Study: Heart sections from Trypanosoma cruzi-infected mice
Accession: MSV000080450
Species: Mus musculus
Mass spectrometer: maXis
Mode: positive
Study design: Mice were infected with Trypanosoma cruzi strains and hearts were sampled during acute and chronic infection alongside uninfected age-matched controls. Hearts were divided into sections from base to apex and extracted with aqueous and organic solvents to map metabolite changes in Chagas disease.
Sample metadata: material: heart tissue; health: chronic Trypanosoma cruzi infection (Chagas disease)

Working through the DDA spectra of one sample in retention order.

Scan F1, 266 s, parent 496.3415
{"x": [184.0730, 86.0960, 124.9996, 104.1069, 98.9831, 496.3409, 185.0750, 87.1003, 313.2753], "I": [999, 569, 567, 401, 123, 118, 53, 35, 31], "ion": ["C5H15NO4P+", "C5H12N+", "C2H6O4P+", "C5H14NO+", "H4O4P+", "C24H51NO7P+ precursor", "", "", ""]}
ID: Lipid: LPC 16:0 (C24H50NO7P, [M+H]+).

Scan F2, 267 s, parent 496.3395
{"x": [184.0741, 86.0967, 125.0003, 104.1082, 496.3375, 98.9838, 185.0773, 478.3370, 313.2775, 166.0609], "I": [999, 595, 310, 232, 188, 83, 64, 45, 42, 32], "ion": ["", "C5H12N+", "C2H6O4P+", "C5H14NO+", "C24H51NO7P+ precursor", "H4O4P+", "", "", "", ""]}
ID: [M+H]+ of LPC 16:0, C24H50NO7P (rule-based lipid annotation). Branching and the place of the chain on the backbone are not determined.

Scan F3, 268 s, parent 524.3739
{"x": [184.0740, 86.0964, 124.9998, 104.1067, 98.9842, 86.0594, 522.3604, 341.3057, 524.3721, 185.0777], "I": [999, 448, 366, 212, 167, 133, 130, 113, 104, 67], "ion": ["", "C5H12N+", "C2H6O4P+", "C5H14NO+", "H4O4P+", "C4H8NO+", "", "C21H41O3+", "C26H55NO7P+ precursor", ""]}
ID: [M+H]+ of LPC 18:0, C26H54NO7P (rule-based lipid annotation).

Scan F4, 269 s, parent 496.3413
{"x": [184.0740, 86.0962, 104.1069, 124.9997, 496.3402, 98.9838, 166.0665, 143.0091, 86.0567, 116.9926], "I": [999, 609, 381, 373, 150, 93, 34, 33, 33, 30], "ion": ["", "C5H12N+", "C5H14NO+", "C2H6O4P+", "C24H51NO7P+ precursor", "H4O4P+", "", "", "", ""]}
ID: lysophosphatidylcholine; LPC 16:0; C24H50NO7P; [M+H]+.

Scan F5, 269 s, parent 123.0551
{"x": [123.0549, 80.0492, 78.0337, 96.0457, 106.0300, 83.0627, 79.0414], "I": [999, 727, 133, 113, 34, 27, 22], "ion": ["C6H7N2O+ precursor", "C5H6N+ (loss of HNCO)", "C5H4N+ (loss of CH3NO)", "C5H6NO+ (loss of HCN)", "C6H4NO+ (loss of NH3)", "", ""]}
ID: Nicotinamide, NC(=O)c1cccnc1; C6H6N2O, [M+H]+. No standard was run. Class: Pyridines and derivatives.
Chance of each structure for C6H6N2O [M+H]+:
Nicotinamide, NC(=O)c1cccnc1, p=0.90
none of these, p=0.10

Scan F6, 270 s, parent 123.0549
{"x": [123.0551, 80.0491, 96.0442, 78.0327, 106.0287, 83.0579, 81.0539], "I": [999, 624, 138, 100, 60, 45, 37], "ion": ["C6H7N2O+ precursor", "C5H6N+ (loss of HNCO)", "C5H6NO+ (loss of HCN)", "C5H4N+ (loss of CH3NO)", "C6H4NO+ (loss of NH3)", "", ""]}
ID: Nicotinamide, NC(=O)c1cccnc1; C6H6N2O, [M+H]+. No standard was run. Class: Pyridines and derivatives.
Chance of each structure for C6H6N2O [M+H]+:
Nicotinamide, NC(=O)c1cccnc1, p=0.90
none of these, p=0.10

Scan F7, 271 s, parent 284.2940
{"x": [284.2950, 84.0817, 83.0859, 266.2841, 81.0695, 95.0867, 264.2239, 119.0616, 77.0422, 88.0744], "I": [999, 252, 150, 113, 75, 42, 42, 39, 31, 31], "ion": ["C18H38NO+ precursor", "C5H10N+", "C6H11+", "C18H36N+ (loss of H2O)", "C6H9+", "C7H11+", "", "", "", "C4H10NO+"]}
ID: C18H38NO+; most likely C18H37NO as [M+H]+. No structure assigned.

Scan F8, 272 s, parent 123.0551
{"x": [123.0546, 80.0494, 78.0335, 96.0432, 79.0407, 106.0294], "I": [999, 755, 158, 97, 34, 28], "ion": ["C6H7N2O+ precursor", "C5H6N+ (loss of HNCO)", "C5H4N+ (loss of CH3NO)", "C5H6NO+ (loss of HCN)", "", ""]}
ID: Nicotinamide, NC(=O)c1cccnc1; C6H6N2O, [M+H]+. No standard was run. Class: Pyridines and derivatives.
Chance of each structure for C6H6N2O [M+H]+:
Nicotinamide, NC(=O)c1cccnc1, p=0.91
none of these, p=0.09

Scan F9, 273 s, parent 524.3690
{"x": [184.0729, 124.9996, 86.0962, 104.1066, 98.9822, 86.0612, 522.3592, 524.3652, 341.2999, 185.0751], "I": [999, 592, 579, 365, 174, 93, 91, 88, 83, 73], "ion": ["C5H15NO4P+", "C2H6O4P+", "C5H12N+", "C5H14NO+", "", "C4H8NO+", "", "", "", ""]}
ID: lysophosphatidylcholine; LPC 18:0; C26H54NO7P; [M+H]+. The spectrum gives chain length, not branching or attachment site.

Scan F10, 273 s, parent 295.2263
{"x": [81.0698, 81.0342, 93.0703, 79.0541, 91.0550, 95.0868, 107.0852, 121.0643, 95.0489, 108.0552], "I": [999, 861, 571, 547, 312, 291, 242, 230, 203, 184], "ion": ["C6H9+", "C5H5O+", "C7H9+", "C6H7+", "C7H7+", "C7H11+", "C8H11+", "C8H9O+", "C6H7O+", ""]}
ID: Ion formula C18H31O3+; adduct and structure open.

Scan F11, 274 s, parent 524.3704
{"x": [184.0740, 86.0966, 125.0003, 104.1069, 98.9837, 86.0594, 524.3692, 341.3043, 185.0757, 85.1031], "I": [999, 480, 402, 306, 173, 104, 62, 55, 47, 44], "ion": ["", "C5H12N+", "C2H6O4P+", "C5H14NO+", "H4O4P+", "C4H8NO+", "C26H55NO7P+ precursor", "C21H41O3+", "", ""]}
ID: [M+H]+ of LPC 18:0, C26H54NO7P (rule-based lipid annotation).

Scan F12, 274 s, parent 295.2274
{"x": [79.0539, 93.0695, 81.0686, 83.0491, 81.0326, 105.0455, 91.0533, 105.0714, 277.2136, 95.0866], "I": [999, 934, 899, 659, 648, 524, 455, 428, 417, 405], "ion": ["C6H7+", "C7H9+", "C6H9+", "C5H7O+", "C5H5O+", "", "C7H7+", "", "C18H29O2+ (loss of H2O)", "C7H11+"]}
ID: Tentative composition C18H31O3+.

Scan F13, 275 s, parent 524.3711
{"x": [184.0733, 86.0969, 124.9997, 104.1073, 86.0593, 98.9846, 88.0393, 341.3014, 185.0792, 87.1004], "I": [999, 851, 738, 397, 227, 204, 119, 107, 103, 70], "ion": ["C5H15NO4P+", "C5H12N+", "C2H6O4P+", "C5H14NO+", "C4H8NO+", "H4O4P+", "C3H6NO2+", "C21H41O3+", "", ""]}
ID: LPC 18:0, C26H54NO7P, [M+H]+; lysophosphatidylcholine by its class-specific fragments. Branching and the place of the chain on the backbone are not determined.

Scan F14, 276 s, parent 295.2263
{"x": [81.0704, 91.0567, 81.0342, 79.0537, 93.0704, 119.0850, 277.2123, 83.0470, 171.1063, 203.1512], "I": [999, 674, 519, 270, 250, 194, 171, 152, 146, 123], "ion": ["C6H9+", "", "C5H5O+", "C6H7+", "C7H9+", "C9H11+", "", "", "", ""]}
ID: Ion formula C18H31O3+; adduct and structure open.

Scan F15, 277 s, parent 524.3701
{"x": [184.0731, 125.0000, 86.0959, 104.1066, 98.9847, 524.3680, 86.0601, 341.3100, 88.0396, 87.0981], "I": [999, 424, 415, 271, 175, 118, 117, 87, 52, 46], "ion": ["C5H15NO4P+", "C2H6O4P+", "C5H12N+", "C5H14NO+", "H4O4P+", "C26H55NO7P+ precursor", "C4H8NO+", "", "C3H6NO2+", ""]}
ID: [M+H]+ of LPC 18:0, C26H54NO7P (rule-based lipid annotation).

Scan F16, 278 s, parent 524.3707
{"x": [184.0731, 125.0002, 86.0966, 104.1079, 98.9825, 524.3671, 86.0604, 166.0662, 88.0389, 522.6002], "I": [999, 432, 380, 341, 145, 95, 94, 67, 58, 57], "ion": ["C5H15NO4P+", "C2H6O4P+", "C5H12N+", "C5H14NO+", "H4O4P+", "C26H55NO7P+ precursor", "C4H8NO+", "C12H8N+", "C3H6NO2+", ""]}
ID: Lipid: LPC 18:0 (C26H54NO7P, [M+H]+).

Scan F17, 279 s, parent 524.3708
{"x": [184.0727, 86.0959, 124.9994, 104.1065, 341.3035, 98.9858, 524.3759, 86.0608, 522.6036, 339.2833], "I": [999, 574, 336, 314, 147, 135, 111, 97, 66, 46], "ion": ["C5H15NO4P+", "C5H12N+", "C2H6O4P+", "C5H14NO+", "C21H41O3+", "", "C26H55NO7P+ precursor", "C4H8NO+", "", ""]}
ID: Lipid: LPC 18:0 (C26H54NO7P, [M+H]+).

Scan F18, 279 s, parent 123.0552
{"x": [123.0549, 80.0495, 96.0435, 78.0341, 106.0298], "I": [999, 705, 187, 125, 29], "ion": ["C6H7N2O+ precursor", "C5H6N+ (loss of HNCO)", "C5H6NO+ (loss of HCN)", "C5H4N+ (loss of CH3NO)", "C6H4NO+ (loss of NH3)"]}
ID: Nicotinamide, NC(=O)c1cccnc1; C6H6N2O, [M+H]+. No standard was run. Class: Pyridines and derivatives.
Chance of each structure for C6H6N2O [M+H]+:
Nicotinamide, NC(=O)c1cccnc1, p=0.91
none of these, p=0.09

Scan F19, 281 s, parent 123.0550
{"x": [123.0557, 80.0496, 96.0441, 78.0348, 81.0493, 106.0297], "I": [999, 849, 152, 100, 43, 40], "ion": ["C6H7N2O+ precursor", "C5H6N+ (loss of HNCO)", "C5H6NO+ (loss of HCN)", "C5H4N+ (loss of CH3NO)", "", "C6H4NO+ (loss of NH3)"]}
ID: Nicotinamide, NC(=O)c1cccnc1; C6H6N2O, [M+H]+. No standard was run. Class: Pyridines and derivatives.
Chance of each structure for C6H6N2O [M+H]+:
Nicotinamide, NC(=O)c1cccnc1, p=0.90
none of these, p=0.10

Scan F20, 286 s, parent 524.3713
{"x": [184.0731, 522.5992, 124.9993, 86.0966, 104.1066, 524.3694, 98.9833, 86.0598, 185.0770, 341.3048], "I": [999, 876, 540, 435, 270, 186, 139, 88, 60, 54], "ion": ["C5H15NO4P+", "", "C2H6O4P+", "C5H12N+", "C5H14NO+", "C26H55NO7P+ precursor", "H4O4P+", "C4H8NO+", "", "C21H41O3+"]}
ID: Level 3: LPC 18:0 | C26H54NO7P | [M+H]+.
